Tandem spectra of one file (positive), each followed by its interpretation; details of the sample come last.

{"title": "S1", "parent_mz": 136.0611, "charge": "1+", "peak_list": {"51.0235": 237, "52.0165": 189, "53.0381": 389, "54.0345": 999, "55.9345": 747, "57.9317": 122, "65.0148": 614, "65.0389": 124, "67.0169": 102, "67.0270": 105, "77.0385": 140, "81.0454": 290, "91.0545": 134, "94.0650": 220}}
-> Ion formula C5H6N5+; adduct and structure open. Observed at 37 s.
Fragment ions: 81.0454 C4H5N2+ (loss of CHN3) | 65.0148 C3HN2+ (loss of C2H5N3) | 54.0345 C3H4N+ (loss of C2H2N4) | 52.0165 C3H2N+ (loss of C2H4N4)

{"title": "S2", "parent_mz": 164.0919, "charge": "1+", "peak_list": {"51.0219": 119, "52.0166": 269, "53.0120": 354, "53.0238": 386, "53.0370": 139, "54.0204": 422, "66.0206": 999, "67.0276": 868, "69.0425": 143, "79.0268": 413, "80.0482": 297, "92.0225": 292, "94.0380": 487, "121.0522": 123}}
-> Ion C7H10N5+, likely [M+H]+ of C7H9N5; structure open. Observed at 38 s.
Structure candidates for C7H9N5 [M+H]+, most likely first: 6-dimethylaminopurine, CN(C)c1ncnc2nc[nH]c12: 44% | N,N-dimethylpurin-4-amine, CN(C)C12N=CN=CC1=NC=N2: 5% | something else: 51%
Fragment ions: 92.0225 C4H2N3+ (loss of C3H8N2) | 80.0482 C5H6N+ (loss of C2H4N4) | 67.0276 C3H3N2+ (loss of C4H7N3) | 53.0370 C4H5+ (loss of C3H5N5) | 53.0120 C2HN2+ (loss of C5H9N3) | 52.0166 C3H2N+ (loss of C4H8N4) | 51.0219 C4H3+ (loss of C3H7N5)

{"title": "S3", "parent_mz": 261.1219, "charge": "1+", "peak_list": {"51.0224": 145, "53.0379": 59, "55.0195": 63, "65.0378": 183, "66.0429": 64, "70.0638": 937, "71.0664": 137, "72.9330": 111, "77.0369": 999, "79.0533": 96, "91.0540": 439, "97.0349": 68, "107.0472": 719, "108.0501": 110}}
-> [M+H]+ of C14H16N2O3: cyclo(tyrosyl-prolyl), O=C1NC(Cc2ccc(O)cc2)C(=O)N2CCCC12, or an isomer much like it. Observed at 62 s.
Structure candidates for C14H16N2O3 [M+H]+, most likely first: cyclo(tyrosyl-prolyl), O=C1NC(Cc2ccc(O)cc2)C(=O)N2CCCC12: 92% | something else: 8%
Fragment ions: 107.0472 C7H7O+ (loss of C7H10N2O2) | 91.0540 C7H7+ (loss of C7H10N2O3) | 79.0533 C6H7+ (loss of C8H10N2O3) | 77.0369 C6H5+ (loss of C8H12N2O3) | 70.0638 C4H8N+ (loss of C10H9NO3) | 65.0378 C5H5+ (loss of C9H12N2O3) | 53.0379 C4H5+ | 51.0224 C4H3+

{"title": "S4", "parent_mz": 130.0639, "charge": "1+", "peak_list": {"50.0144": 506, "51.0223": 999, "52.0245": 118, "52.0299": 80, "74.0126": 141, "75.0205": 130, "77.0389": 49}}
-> [M+H]+ of Quinoline (C9H7N); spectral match. c1ccc2ncccc2c1 Isomers are not excluded. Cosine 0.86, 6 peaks. Observed at 64 s.
Fragment ions: 77.0389 C6H5+ phenyl | 51.0223 C4H3+ (loss of C5H5N)

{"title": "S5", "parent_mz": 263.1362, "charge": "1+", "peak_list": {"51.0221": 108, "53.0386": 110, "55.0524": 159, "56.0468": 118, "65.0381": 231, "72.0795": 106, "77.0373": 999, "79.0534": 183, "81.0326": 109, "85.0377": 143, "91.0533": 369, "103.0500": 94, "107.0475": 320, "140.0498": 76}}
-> Ion C14H19N2O3+, likely [M+H]+ of C14H18N2O3; structure open. Observed at 65 s.
Fragment ions: 140.0498 C10H6N+ (loss of C4H13NO3) | 107.0475 C7H7O+ (loss of C7H12N2O2) | 103.0500 C3H7N2O2+ (loss of C11H12O) | 91.0533 C7H7+ (loss of C7H12N2O3) | 85.0377 C3H5N2O+ (loss of C11H14O2) | 81.0326 C5H5O+ (loss of C9H14N2O2) | 79.0534 C6H7+ (loss of C8H12N2O3) | 77.0373 C6H5+ (loss of C8H14N2O3) | 72.0795 C4H10N+ (loss of C10H9NO3) | 65.0381 C5H5+ (loss of C9H14N2O3) | 55.0524 C4H7+ | 53.0386 C4H5+ | 51.0221 C4H3+

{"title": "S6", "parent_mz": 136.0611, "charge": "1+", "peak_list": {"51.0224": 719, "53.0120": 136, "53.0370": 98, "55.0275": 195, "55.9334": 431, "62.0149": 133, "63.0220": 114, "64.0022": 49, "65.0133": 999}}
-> Ion formula C5H6N5+; adduct and structure open. Observed at 73 s.
Fragment ions: 65.0133 C3HN2+ (loss of C2H5N3) | 55.0275 C2H3N2+ (loss of C3H3N3) | 53.0120 C2HN2+ (loss of C3H5N3)

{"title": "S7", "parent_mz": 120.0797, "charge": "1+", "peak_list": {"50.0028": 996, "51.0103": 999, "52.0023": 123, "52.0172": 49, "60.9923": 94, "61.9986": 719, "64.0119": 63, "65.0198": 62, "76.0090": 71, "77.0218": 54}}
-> Ion formula C8H10N+; adduct and structure open. Observed at 80 s.
Fragment ions: 52.0172 C3H2N+ (loss of C5H8) | 50.0028 C3N+ (loss of C5H10)

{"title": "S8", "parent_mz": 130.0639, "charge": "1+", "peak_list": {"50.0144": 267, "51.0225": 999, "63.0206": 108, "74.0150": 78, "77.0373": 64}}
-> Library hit: Quinoline; C9H7N; [M+H]+; c1ccc2ncccc2c1. Observed at 81 s.
Fragment ions: 77.0373 C6H5+ phenyl | 51.0225 C4H3+ (loss of C5H5N)

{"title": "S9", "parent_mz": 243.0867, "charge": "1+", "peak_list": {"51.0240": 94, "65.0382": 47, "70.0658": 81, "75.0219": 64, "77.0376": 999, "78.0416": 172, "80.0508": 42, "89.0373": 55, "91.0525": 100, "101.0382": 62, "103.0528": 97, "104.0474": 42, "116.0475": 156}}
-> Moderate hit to lumichrome, Cc1cc2nc3nc(O)nc(O)c3nc2cc1C; C12H10N4O2 as [M+H]+. The formula is firmer than the structure. Observed at 82 s.
Fragment ions: 116.0475 C8H6N+ (loss of C4H5N3O2) | 103.0528 C8H7+ (loss of C4H4N4O2) | 101.0382 C8H5+ (loss of C4H6N4O2) | 91.0525 C7H7+ (loss of C5H4N4O2) | 89.0373 C7H5+ (loss of C5H6N4O2) | 77.0376 C6H5+ (loss of C6H6N4O2) | 65.0382 C5H5+ (loss of C7H6N4O2) | 51.0240 C4H3+ (loss of C8H8N4O2)

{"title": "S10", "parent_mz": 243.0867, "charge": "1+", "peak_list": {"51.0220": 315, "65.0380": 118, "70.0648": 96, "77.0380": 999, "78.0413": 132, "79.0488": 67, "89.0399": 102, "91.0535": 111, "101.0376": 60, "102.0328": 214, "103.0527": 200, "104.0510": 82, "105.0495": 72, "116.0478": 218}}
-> [M+H]+ of C12H10N4O2. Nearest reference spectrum lumichrome, Cc1cc2nc3nc(O)nc(O)c3nc2cc1C; the fit is partial, so an isomer is as likely. Observed at 83 s.
Fragment ions: 116.0478 C8H6N+ (loss of C4H5N3O2) | 103.0527 C8H7+ (loss of C4H4N4O2) | 102.0328 C7H4N+ (loss of C5H7N3O2) | 101.0376 C8H5+ (loss of C4H6N4O2) | 91.0535 C7H7+ (loss of C5H4N4O2) | 89.0399 C7H5+ (loss of C5H6N4O2) | 77.0380 C6H5+ (loss of C6H6N4O2) | 65.0380 C5H5+ (loss of C7H6N4O2) | 51.0220 C4H3+ (loss of C8H8N4O2)

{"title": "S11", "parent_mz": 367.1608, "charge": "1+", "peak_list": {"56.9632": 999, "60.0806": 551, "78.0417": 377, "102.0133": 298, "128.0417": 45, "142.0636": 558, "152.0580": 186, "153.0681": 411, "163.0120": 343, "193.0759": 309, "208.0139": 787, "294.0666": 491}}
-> Unknown. Observed at 83 s.

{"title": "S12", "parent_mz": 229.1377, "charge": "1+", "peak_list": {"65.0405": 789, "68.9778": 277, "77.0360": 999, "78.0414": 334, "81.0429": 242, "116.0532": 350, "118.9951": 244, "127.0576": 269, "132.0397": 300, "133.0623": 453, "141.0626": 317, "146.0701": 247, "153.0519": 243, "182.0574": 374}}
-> Unknown. Observed at 88 s.

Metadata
Organism: Antarctic bacteria
Acquired on: Agilent QTOF
Study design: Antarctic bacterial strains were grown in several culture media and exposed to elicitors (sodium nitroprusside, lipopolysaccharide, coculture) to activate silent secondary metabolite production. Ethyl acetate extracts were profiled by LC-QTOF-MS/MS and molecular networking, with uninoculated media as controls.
Medium: YES
Project: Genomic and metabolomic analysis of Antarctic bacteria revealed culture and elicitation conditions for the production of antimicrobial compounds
